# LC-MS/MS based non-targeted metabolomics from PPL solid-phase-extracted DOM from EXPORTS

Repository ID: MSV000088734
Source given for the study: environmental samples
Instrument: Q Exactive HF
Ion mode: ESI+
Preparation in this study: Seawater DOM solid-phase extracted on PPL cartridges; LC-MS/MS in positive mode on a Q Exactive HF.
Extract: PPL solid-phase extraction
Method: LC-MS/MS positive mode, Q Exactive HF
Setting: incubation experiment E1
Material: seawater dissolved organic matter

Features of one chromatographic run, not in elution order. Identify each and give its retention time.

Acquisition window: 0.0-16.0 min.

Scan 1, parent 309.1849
strong (>30%): 175.0755 [C11H11O2+] 235.1119 [C17H15O+] 253.1225 [C17H17O2+]
medium (5-30%): 57.0706 [C4H9+] 105.0340 [C7H5O+] 207.0810 [C15H11O+] 217.1440 291.1745 [C21H23O+] 309.1850 [C21H25O2+ precursor]
weak (<5%): 95.0858 193.1009 217.1190 276.1519 303.3407
Call: Likely formula C21H24O2 ([M+H]+, ion C21H25O2+). Elutes at 10.4 min.

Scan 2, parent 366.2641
strong (>30%): 74.0972 [C4H12N+]
medium (5-30%): 57.0706 [C4H9+] 60.0169 91.0545 [C7H7+] 291.7812 305.9933
Call: Composition C21H36NO4+; not identified further. Elutes at 9.4 min.

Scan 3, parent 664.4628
strong (>30%): 57.0706 [C4H9+] 89.0602 [C4H9O2+] 133.0860 [C6H13O3+]
medium (5-30%): 74.0971 87.0445 [C4H7O2+] 121.0650 [C8H9O+] 147.0803 [C10H11O+] 149.0968 [C10H13O+] 165.0912 [C10H13O2+] 177.1127 [C8H17O4+] 209.1182 [C12H17O3+] 233.1899 [C16H25O+] 277.2167 [C18H29O2+]
weak (<5%): 191.1074 [C12H15O2+]
Call: Composition C34H66NO11+; not identified further. Elutes at 10.0 min.

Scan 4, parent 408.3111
strong (>30%): 74.0970 [C4H12N+]
medium (5-30%): 57.0707 [C4H9+] 105.0338 [C7H5O+] 219.7858
weak (<5%): 114.0796 198.1989 203.9967 219.8096 259.1073 303.3227 390.8966
Call: Composition C24H42NO4+; not identified further. Elutes at 9.6 min.

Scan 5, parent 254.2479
strong (>30%): 55.0550 [C4H7+] 57.0706 [C4H9+] 69.0706 [C5H9+] 71.0861 [C5H11+] 80.9485 81.0705 [C6H9+] 83.0861 [C6H11+] 95.0860 [C7H11+] 97.1017 [C7H13+] 100.0763 [C5H10NO+] 135.1171 [C10H15+] 219.2110 [C16H27+] 254.2476 [C16H32NO+ precursor]
medium (5-30%): 149.1329
Call: Composition C16H32NO+; not identified further. Elutes at 10.4 min.

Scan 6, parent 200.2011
strong (>30%): 200.2009 [C12H26NO+ precursor]
medium (5-30%): 57.0706 [C4H9+] 88.0762 [C4H10NO+] 102.0918 [C5H12NO+]
weak (<5%): 50.0489 69.0705 [C5H9+] 71.0498 [C4H7O+] 71.0862 [C5H11+] 74.0607 [C3H8NO+] 83.0861 [C6H11+] 85.1018 [C6H13+] 100.0761 [C5H10NO+] 116.1073 [C6H14NO+] 130.1227 [C7H16NO+]
Call: Composition C12H26NO+; not identified further. Likely class: Fatty Acyls. Elutes at 9.7 min.

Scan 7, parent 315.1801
strong (>30%): 89.0603 [C4H9O2+] 121.0651 [C8H9O+]
medium (5-30%): 80.9483 91.0546 [C7H7+] 93.0704 [C7H9+] 107.0856 [C8H11+] 133.0858 [C6H13O3+] 147.0805 [C10H11O+] 165.0914 [C10H13O2+] 187.1116 [C13H15O+] 199.1114 236.1199 256.2264 269.1892
Call: Composition C16H27O6+; not identified further. Likely class: Phenol ethers. Possibly formed in the source. Elutes at 10.1 min.

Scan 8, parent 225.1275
strong (>30%): 91.0548 [C7H7+] 105.0339 [C7H5O+] 133.0650 [C9H9O+] 225.1279 [C16H17O+ precursor]
medium (5-30%): 57.0706 [C4H9+] 69.0704 [C5H9+] 81.0703 [C6H9+] 95.0861 [C7H11+] 109.1015 [C8H13+] 119.0859 [C9H11+] 123.1169 169.1014 [C13H13+] 207.1167 [C16H15+] 220.2651
Call: Composition C16H17O+; not identified further. Elutes at 9.9 min.

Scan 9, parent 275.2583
strong (>30%): 57.0706 [C4H9+] 71.0862 [C5H11+] 85.1018 [C6H13+] 89.0603 107.0707 [C4H11O3+]
medium (5-30%): 59.0499 [C3H7O+] 81.0707 [C6H9+] 109.1018 [C8H13+] 119.0859 159.1171 191.1065 216.9191 232.1460 257.1906
Call: Likely formula C16H34O3 ([M+H]+, ion C16H35O3+). Elutes at 10.5 min.
Possible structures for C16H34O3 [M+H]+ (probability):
  2-(2-dodecoxyethoxy)ethanol, CCCCCCCCCCCCOCCOCCO (30%)
  2-[2-(10-methylundecoxy)ethoxy]ethanol, CC(C)CCCCCCCCCOCCOCCO (4%)
  3-dodecoxy-2-methoxypropan-1-ol, CCCCCCCCCCCCOCC(CO)OC (3%)
  other (63%)

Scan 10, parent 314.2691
strong (>30%): 105.0340 [C7H5O+]
medium (5-30%): 57.0705 [C4H9+] 67.0548 [C5H7+] 71.0862 [C5H11+] 81.0705 [C6H9+] 83.0858 [C6H11+] 95.0858 [C7H11+] 106.0374 155.1432 [C10H19O+] 218.1250 226.1673 261.2199 268.2136 303.3351
Call: Composition C18H36NO3+; not identified further. Elutes at 9.5 min.

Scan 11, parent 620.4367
strong (>30%): 57.0706 [C4H9+] 89.0602 [C4H9O2+] 133.0861 [C6H13O3+]
medium (5-30%): 87.0446 [C4H7O2+] 121.0650 [C8H9O+] 147.0806 [C10H11O+] 149.0962 [C10H13O+] 165.0912 [C10H13O2+] 177.1123 [C8H17O4+] 233.1900 [C16H25O+] 277.2163 [C18H29O2+]
weak (<5%): 93.0704 [C7H9+] 131.0706 [C6H11O3+] 209.1172 [C12H17O3+]
Call: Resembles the [M+NH4]+ spectrum of Nonoxynol-9 (CCCCCCCCCc1ccc(OCCOCCOCCOCCOCCOCCOCCOCCOCCO)cc1, m/z 634.4525); the precursor differs by -CH2. Ion C32H62NO10+, neutral C32H58O10. Suggests one CH2 fewer (demethylated form or lower homolog). The scaffold is a hypothesis. Elutes at 10.0 min.

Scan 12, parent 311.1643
strong (>30%): 236.1195 [C17H16O+•] 250.1350 265.1589 [C19H21O+]
medium (5-30%): 57.0706 [C4H9+] 81.0703 [C6H9+] 107.0858 [C8H11+] 133.0645 [C9H9O+] 145.1005 159.1171 [C12H15+] 217.0722 217.0990 293.1545 [C20H21O2+] 303.3300 311.1635 [C20H23O3+ precursor]
Call: Composition C20H23O3+; not identified further. Elutes at 9.9 min.

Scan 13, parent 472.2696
strong (>30%): 74.0971 91.0548 [C7H7+]
medium (5-30%): 57.0704 [C4H9+] 69.0705 [C5H9+] 111.1172 [C8H15+] 217.8615 289.1218 352.1464 367.1692
weak (<5%): 80.9484 217.1056 296.2523 303.3167 334.0513
Call: Composition C27H38NO6+; not identified further. Likely class: Benzene and substituted derivatives. Elutes at 10.7 min.

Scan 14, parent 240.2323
strong (>30%): 57.0705 [C4H9+] 58.0659 [C3H8N+] 240.2320 [C15H30NO+ precursor]
medium (5-30%): 67.0548 [C5H7+] 69.0704 [C5H9+] 71.0861 [C5H11+] 83.0854 [C6H11+] 85.1018 [C6H13+] 95.0862 [C7H11+]
weak (<5%): 81.0702 [C6H9+] 86.0603 131.0362 158.1547 [C9H20NO+] 196.0797
Call: Composition C15H30NO+; not identified further. Elutes at 10.3 min.

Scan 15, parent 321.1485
strong (>30%): 57.0706 [C4H9+] 321.1483 [C21H21O3+ precursor]
medium (5-30%): 69.0704 [C5H9+] 83.0496 [C5H7O+] 83.0860 [C6H11+] 170.0725 [C12H10O+•] 170.9625 237.0920 [C16H13O2+] 240.0145 242.0121 265.0867 [C17H13O3+] 275.1422 279.0970 293.1543 [C20H21O2+]
Call: Composition C21H21O3+; not identified further. Elutes at 10.4 min.

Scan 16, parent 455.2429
strong (>30%): 91.0548 [C7H7+]
medium (5-30%): 69.0705 [C5H9+] 74.0970 111.1172 [C8H15+]
weak (<5%): 55.0550 57.0705 [C4H9+] 81.9958 113.8396 127.1117 303.3319
Call: Likely formula C27H34O6 ([M+H]+, ion C27H35O6+). Likely class: Benzene and substituted derivatives. Elutes at 10.7 min.
Possible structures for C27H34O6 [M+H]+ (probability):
  CC(C)C(=O)OCC(C)(C)C(OC(=O)c1ccccc1C(=O)OCc1ccccc1)C(C)C (46%)
  CCCC(=O)OCC(C)(C)C(OC(=O)c1ccccc1C(=O)OCc1ccccc1)C(C)C (3%)
  other (51%)

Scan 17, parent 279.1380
strong (>30%): 149.0234 264.1146 [C18H16O2+•] 279.1380 [C19H19O2+ precursor]
medium (5-30%): 57.0706 [C4H9+] 67.0549 [C5H7+] 69.0706 [C5H9+] 71.0862 [C5H11+] 81.0704 [C6H9+] 95.0860 [C7H11+] 107.0860 [C8H11+] 109.1018 [C8H13+] 121.1014 [C9H13+] 183.1386 217.0193
Call: Composition C19H19O2+; not identified further. Elutes at 10.3 min.

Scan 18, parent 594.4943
strong (>30%): 89.0603 133.0862
medium (5-30%): 55.0550 [C4H7+] 57.0706 [C4H9+] 69.0705 [C5H9+] 71.0863 [C5H11+] 74.0971 81.0704 [C6H9+] 83.0861 [C6H11+] 95.0860 [C7H11+] 97.1017 [C7H13+] 111.1170 [C8H15+] 177.1123 218.0428
Call: Composition C32H68NO8+; not identified further. Likely class: Organooxygen compounds. Elutes at 11.4 min.

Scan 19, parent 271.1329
strong (>30%): 57.0706 [C4H9+] 105.0339 [C7H5O+] 215.0701 [C13H11O3+]
medium (5-30%): 81.0704 [C6H9+] 95.0859 [C7H11+] 137.0237 [C7H5O3+] 145.1013 [C11H13+] 183.1166 [C14H15+] 187.1126 [C13H15O+] 193.0862 [C11H13O3+] 211.1113 215.1067 [C14H15O2+] 253.1574 271.1331 [C17H19O3+ precursor]
Call: Likely formula C17H18O3 ([M+H]+, ion C17H19O3+). Elutes at 9.8 min.
